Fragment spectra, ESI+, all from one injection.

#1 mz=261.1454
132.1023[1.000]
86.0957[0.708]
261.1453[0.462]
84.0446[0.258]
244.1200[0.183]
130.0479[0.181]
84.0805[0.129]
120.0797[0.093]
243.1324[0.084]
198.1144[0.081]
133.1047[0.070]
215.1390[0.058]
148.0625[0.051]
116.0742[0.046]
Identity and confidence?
C11H20N2O5, [M+H]+: gamma-Glutamylleucine or an isomer (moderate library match). CC(C)CC(NC(=O)CCC(N)C(=O)O)C(=O)O. Compound class: Organic acids and derivatives > Carboxylic acids and derivatives. Retention time: 33 s.
Assigned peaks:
84.0446 = C4H6NO+
86.0957 = C5H12N+
132.1023 = C6H14NO2+
243.1324 = C11H19N2O4+ (H2O lost)
244.1200 = C11H18NO5+ (NH3 lost)
261.1453 = C11H21N2O5+ (precursor)

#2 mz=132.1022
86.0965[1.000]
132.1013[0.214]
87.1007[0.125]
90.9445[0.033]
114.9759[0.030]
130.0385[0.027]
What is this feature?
Composition C6H14NO2+; not identified further. Likely class: Carboxylic acids and derivatives. Possibly formed in the source. Retention time: 33 s.
Assigned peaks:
86.0965 = C5H12N+ (CH2O2 lost)
132.1013 = C6H14NO2+ (precursor)

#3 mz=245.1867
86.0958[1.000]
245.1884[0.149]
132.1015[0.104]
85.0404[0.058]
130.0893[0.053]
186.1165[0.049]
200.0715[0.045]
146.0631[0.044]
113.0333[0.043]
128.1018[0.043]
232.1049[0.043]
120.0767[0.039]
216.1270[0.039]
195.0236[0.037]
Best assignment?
Likely formula C12H24N2O3 ([M+H]+, ion C12H25N2O3+). Likely class: Carboxylic acids and derivatives. Retention time: 41 s.
Assigned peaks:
85.0404 = C3H5N2O+
86.0958 = C5H12N+
132.1015 = C6H14NO2+
245.1884 = C12H25N2O3+ (precursor)
Chance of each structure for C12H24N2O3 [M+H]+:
Leucylleucine, CC(C)CC(N)C(=O)NC(CC(C)C)C(=O)O: 0.11
H-Leu-Ile-OH, CCC(C)C(NC(=O)C(N)CC(C)C)C(=O)O: 0.08
not listed: 0.81

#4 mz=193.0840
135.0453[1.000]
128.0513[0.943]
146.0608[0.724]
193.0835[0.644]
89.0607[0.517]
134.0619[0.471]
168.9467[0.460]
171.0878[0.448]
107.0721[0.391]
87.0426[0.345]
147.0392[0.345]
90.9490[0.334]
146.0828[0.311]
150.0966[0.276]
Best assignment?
No annotation. Retention time: 52 s.

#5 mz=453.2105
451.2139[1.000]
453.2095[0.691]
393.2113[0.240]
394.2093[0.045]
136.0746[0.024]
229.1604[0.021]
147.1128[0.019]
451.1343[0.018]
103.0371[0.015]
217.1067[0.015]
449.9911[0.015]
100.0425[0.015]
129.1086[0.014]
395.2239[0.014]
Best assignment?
Not annotated. Retention time: 53 s.

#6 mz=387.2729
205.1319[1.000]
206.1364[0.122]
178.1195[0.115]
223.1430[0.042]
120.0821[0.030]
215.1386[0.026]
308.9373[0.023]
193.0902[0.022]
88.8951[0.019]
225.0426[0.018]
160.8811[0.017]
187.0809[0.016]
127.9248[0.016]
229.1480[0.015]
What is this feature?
Composition C20H36N4NaO2+; not identified further. Retention time: 94 s.
Assigned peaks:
178.1195 = C9H17NNaO+
205.1319 = C10H18N2NaO+

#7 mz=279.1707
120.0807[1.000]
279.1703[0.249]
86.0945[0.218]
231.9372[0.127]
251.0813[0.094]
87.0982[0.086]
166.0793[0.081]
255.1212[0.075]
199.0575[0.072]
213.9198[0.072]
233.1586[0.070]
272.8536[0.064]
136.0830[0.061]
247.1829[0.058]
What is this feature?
Likely formula C15H22N2O3 ([M+H]+, ion C15H23N2O3+). Likely class: Carboxylic acids and derivatives. Retention time: 101 s.
Assigned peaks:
120.0807 = C8H10N+
279.1703 = C15H23N2O3+ (precursor)

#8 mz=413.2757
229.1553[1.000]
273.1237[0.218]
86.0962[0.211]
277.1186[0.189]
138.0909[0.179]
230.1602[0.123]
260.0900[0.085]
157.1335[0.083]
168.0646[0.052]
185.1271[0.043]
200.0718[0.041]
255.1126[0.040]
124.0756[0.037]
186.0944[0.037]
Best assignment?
Likely formula C20H36N4O5 ([M+H]+, ion C20H37N4O5+). Likely class: Polypeptides. Retention time: 143 s.
Assigned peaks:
86.0962 = C5H12N+
138.0909 = C8H12NO+
157.1335 = C8H17N2O+
200.0718 = C12H10NO2+
229.1553 = C11H21N2O3+

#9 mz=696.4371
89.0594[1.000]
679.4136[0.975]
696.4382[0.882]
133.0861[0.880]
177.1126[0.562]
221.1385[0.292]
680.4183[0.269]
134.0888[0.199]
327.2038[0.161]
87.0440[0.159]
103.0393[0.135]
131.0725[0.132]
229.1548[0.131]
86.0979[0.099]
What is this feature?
Composition C30H66NO16+; not identified further. Likely class: Organooxygen compounds. Retention time: 146 s.
Assigned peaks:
87.0440 = C4H7O2+
89.0594 = C4H9O2+
103.0393 = C4H7O3+
133.0861 = C6H13O3+
177.1126 = C8H17O4+
221.1385 = C10H21O5+
679.4136 = C30H63O16+ (NH3 lost)
696.4382 = C30H66NO16+ (precursor)

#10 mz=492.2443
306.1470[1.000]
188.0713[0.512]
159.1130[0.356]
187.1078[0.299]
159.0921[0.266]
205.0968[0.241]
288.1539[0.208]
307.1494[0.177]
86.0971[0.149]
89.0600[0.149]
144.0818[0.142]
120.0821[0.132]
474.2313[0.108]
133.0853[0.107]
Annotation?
Likely formula C23H33N5O7 ([M+H]+, ion C23H34N5O7+). Retention time: 147 s.
Assigned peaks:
86.0971 = C5H12N+
89.0600 = C4H9O2+
120.0821 = C8H10N+
133.0853 = C6H13O3+
144.0818 = C10H10N+
159.0921 = C10H11N2+
159.1130 = C7H15N2O2+
187.1078 = C8H15N2O3+
188.0713 = C11H10NO2+
205.0968 = C11H13N2O2+
Chance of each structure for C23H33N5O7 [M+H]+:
CC(C)C(NC(=O)C(N)CO)C(=O)NC(C(=O)NC(Cc1c[nH]c2ccccc12)C(=O)O)C(C)O (in silico): 0.18
not listed: 0.82

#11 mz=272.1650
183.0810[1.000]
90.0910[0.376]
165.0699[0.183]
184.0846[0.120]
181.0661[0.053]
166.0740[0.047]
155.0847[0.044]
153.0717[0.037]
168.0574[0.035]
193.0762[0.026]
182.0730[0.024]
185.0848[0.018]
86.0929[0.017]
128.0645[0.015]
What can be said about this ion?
Likely formula C17H21NO2 ([M+H]+, ion C17H22NO2+). Likely class: Benzene and substituted derivatives. Retention time: 151 s.
Assigned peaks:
90.0910 = C4H12NO+
155.0847 = C12H11+
183.0810 = C13H11O+ (C4H11NO lost)
Chance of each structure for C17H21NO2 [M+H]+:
4-[2-(dimethylamino)ethoxy-phenylmethyl]phenol, CN(C)CCOC(c1ccccc1)c1ccc(O)cc1 (in silico): 0.13
not listed: 0.87

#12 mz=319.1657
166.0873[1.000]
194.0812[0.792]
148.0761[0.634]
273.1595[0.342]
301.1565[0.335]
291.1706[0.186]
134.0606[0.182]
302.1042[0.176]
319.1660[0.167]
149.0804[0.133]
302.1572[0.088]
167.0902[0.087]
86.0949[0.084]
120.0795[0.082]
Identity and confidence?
Likely formula C17H22N2O4 ([M+H]+, ion C17H23N2O4+). Retention time: 154 s.
Assigned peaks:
134.0606 = C8H8NO+
148.0761 = C9H10NO+
166.0873 = C9H12NO2+
194.0812 = C10H12NO3+
273.1595 = C16H21N2O2+ (CH2O2 lost)
291.1706 = C16H23N2O3+ (CO lost)
301.1565 = C17H21N2O3+ (H2O lost)
319.1660 = C17H23N2O4+ (precursor)

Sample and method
Source: Homo sapiens
MS platform: maXis
Method: RP C18 LC-MS/MS positive, maXis qTOF
Extract: 90% ethanol
Material: feces (swab extract)
Data set: AMG 500 antibiotics 09222016
